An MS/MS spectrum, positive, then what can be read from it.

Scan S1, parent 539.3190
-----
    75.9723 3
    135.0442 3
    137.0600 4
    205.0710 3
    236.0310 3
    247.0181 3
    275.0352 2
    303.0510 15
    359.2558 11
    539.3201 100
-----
Unknown. It comes off at 6.5 min.

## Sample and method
Species: Vaccinium angustifolium
MS platform: Orbitrap Fusion
Study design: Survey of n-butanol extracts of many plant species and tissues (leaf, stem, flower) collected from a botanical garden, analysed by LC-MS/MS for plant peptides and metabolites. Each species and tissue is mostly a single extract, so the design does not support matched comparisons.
Setting: botanical garden, adult live plants
Material: leaf
Project: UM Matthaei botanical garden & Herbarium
Tags: Plant peptides
Repository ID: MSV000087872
